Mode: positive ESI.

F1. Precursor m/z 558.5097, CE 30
strong (>30%): 57.071 [C4H9+] 71.086 [C5H11+] 285.243 [C17H33O3+] 313.275 [C19H37O3+] 523.480
medium (5-30%): 81.071 [C6H9+] 95.086 [C7H11+] 115.871 211.205 286.246 353.234 496.443
Interpretation: Ion C33H68NO5+, likely [M+NH4]+ of C33H64O5; structure open. Retention time: 2192 s.

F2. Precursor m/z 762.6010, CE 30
strong (>30%): 184.074 [C5H15NO4P+]
medium (5-30%): 86.097 [C5H12N+]
weak (<5%): 183.101 [C10H15O3+] 276.064 [C10H15NO6P+] 429.273
Interpretation: [M+H]+ of PC 34:0, C42H84NO8P (rule-based lipid annotation). Retention time: 2141 s.

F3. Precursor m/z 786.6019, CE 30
strong (>30%): 184.074 [C5H15NO4P+]
medium (5-30%): 86.097 [C5H12N+]
weak (<5%): 185.077
Interpretation: Fragments are those of a phosphatidylcholine. Mass fits PC 36:2, C44H84NO8P, as [M+H]+. Retention time: 2109 s.

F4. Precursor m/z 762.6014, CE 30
strong (>30%): 184.074 [C5H15NO4P+]
medium (5-30%): 86.097 [C5H12N+]
Interpretation: Lipid: PC 34:0 (C42H84NO8P, [M+H]+). Retention time: 2167 s.

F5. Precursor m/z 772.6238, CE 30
strong (>30%): 184.074 [C5H15NO4P+]
medium (5-30%): 86.097 [C5H12N+] 236.238 [C16H30N+]
Interpretation: Lipid: PC O-36:2 (C44H86NO7P, [M+H]+). Only the total of carbons and double bonds is known. Retention time: 2198 s.

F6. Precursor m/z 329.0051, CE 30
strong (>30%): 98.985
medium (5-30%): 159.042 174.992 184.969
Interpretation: Unassigned. Retention time: 2157 s.

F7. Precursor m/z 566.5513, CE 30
strong (>30%): 264.269 [C18H34N+]
medium (5-30%): 129.866 146.069 209.981 238.888 252.269 [C17H34N+] 259.126 265.272 282.280 [C18H36NO+] 556.871
weak (<5%): 56.966 304.151
Interpretation: ceramide; Cer 18:1;O2/18:0; C36H71NO3; [M+H]+. Double-bond positions are not determined. Retention time: 2193 s.

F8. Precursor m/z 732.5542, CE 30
strong (>30%): 71.086 [C5H11+] 81.071 [C6H9+] 83.086 [C6H11+] 95.086 [C7H11+] 591.538 592.539
medium (5-30%): 57.071 [C4H9+] 69.071 [C5H9+] 85.102 [C6H13+] 238.134 449.979 453.035 716.562
Interpretation: Fragments are those of a phosphatidylethanolamine. Mass fits PE 35:1, C40H78NO8P, as [M+H]+. Retention time: 2172 s.

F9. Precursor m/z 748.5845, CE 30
strong (>30%): 184.074 [C5H15NO4P+]
medium (5-30%): 59.901 67.035 69.071 [C5H9+] 81.071 [C6H9+] 83.086 [C6H11+] 102.938 108.050 111.118 [C8H15+] 185.078 368.034 494.128 605.543 606.545 607.551 685.099
Interpretation: PC 33:0, C41H82NO8P, [M+H]+; phosphatidylcholine by its class-specific fragments. Retention time: 2135 s.

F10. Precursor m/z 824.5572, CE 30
strong (>30%): 86.097 [C5H12N+] 162.956 [C2H5KO4P+]
medium (5-30%): 603.535 [C39H71O4+] 765.484 [C41H75KO8P+ (C3H9N lost)] 766.481 [C40H74KNO8P+ (C4H10 lost)]
weak (<5%): 71.074
Interpretation: [M+K]+ of PC 36:2, C44H84NO8P. This ion alone may not settle the call. Retention time: 2101 s.

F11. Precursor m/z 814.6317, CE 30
strong (>30%): 184.074 [C5H15NO4P+]
weak (<5%): 86.097 [C5H12N+]
Interpretation: Lipid: PC 38:2 (C46H88NO8P, [M+H]+). Retention time: 2213 s.

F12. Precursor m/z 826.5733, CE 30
strong (>30%): 86.097 [C5H12N+] 162.956 [C2H5KO4P+]
medium (5-30%): 72.940 209.792 220.764 274.824 391.938 498.386 645.104 767.488
Interpretation: [M+K]+ of PC 36:1, C44H86NO8P. This ion alone may not settle the call. Retention time: 2204 s.

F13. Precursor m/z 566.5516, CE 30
strong (>30%): 264.269 [C18H34N+]
medium (5-30%): 64.981 236.238 [C16H30N+] 252.269 [C17H34N+] 253.867 265.273 282.280 [C18H36NO+]
Interpretation: Head-group and chain ions give ceramide: Cer 18:1;O2/18:0, C36H71NO3, [M+H]+. Retention time: 2214 s.

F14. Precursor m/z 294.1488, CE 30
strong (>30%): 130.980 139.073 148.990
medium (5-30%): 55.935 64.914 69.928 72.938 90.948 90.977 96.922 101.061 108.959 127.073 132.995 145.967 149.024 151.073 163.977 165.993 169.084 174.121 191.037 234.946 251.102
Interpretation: No annotation. Retention time: 2210 s.

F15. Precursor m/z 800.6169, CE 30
strong (>30%): 184.074 [C5H15NO4P+]
medium (5-30%): 86.097 [C5H12N+] 273.873
weak (<5%): 140.154 142.141
Interpretation: Ion formula C45H87NO8P+; adduct and structure open. Retention time: 2180 s.

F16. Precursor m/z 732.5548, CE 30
strong (>30%): 81.071 [C6H9+] 95.086 [C7H11+] 591.535 [C38H71O4+ (C2H8NO4P lost)] 592.541
medium (5-30%): 57.071 [C4H9+] 67.055 [C5H7+] 69.071 [C5H9+] 71.086 [C5H11+] 83.086 [C6H11+] 85.102 [C6H13+] 97.102 [C7H13+] 109.102 [C8H13+] 111.118 [C8H15+] 121.102 [C9H13+] 123.118 [C9H15+] 135.118 [C10H15+] 137.134 [C10H17+] 149.133 [C11H17+] 184.074 [C5H15NO4P+] 191.858 247.242 [C18H31+] 265.254 [C18H33O+] 339.292 484.831
weak (<5%): 67.099
Interpretation: Ion formula C40H79NO8P+; adduct and structure open. Retention time: 2149 s.

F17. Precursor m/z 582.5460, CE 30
strong (>30%): 236.238 [C16H30N+] 264.269 [C18H34N+]
medium (5-30%): 81.071 [C6H9+] 121.102 [C9H13+] 224.238 [C15H30N+] 237.241 250.254 [C17H32N+] 252.269 [C17H34N+] 254.249 [C16H32NO+] 265.273 546.523
weak (<5%): 83.086 [C6H11+] 95.085 [C7H11+] 225.240
Interpretation: Ion formula C36H72NO4+; adduct and structure open. Retention time: 2139 s.

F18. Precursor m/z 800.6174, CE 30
strong (>30%): 184.074 [C5H15NO4P+]
weak (<5%): 86.097 [C5H12N+] 710.696
Interpretation: Ion formula C45H87NO8P+; adduct and structure open. Likely class: Glycerophospholipids. Retention time: 2159 s.

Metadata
Source given for the study: Reticulitermes speratus
Mass spectrometer: Q Exactive
Sample metadata: isolate: PKMC_MT548; tissue: Primary king midgut content; organism: Reticulitermes speratus
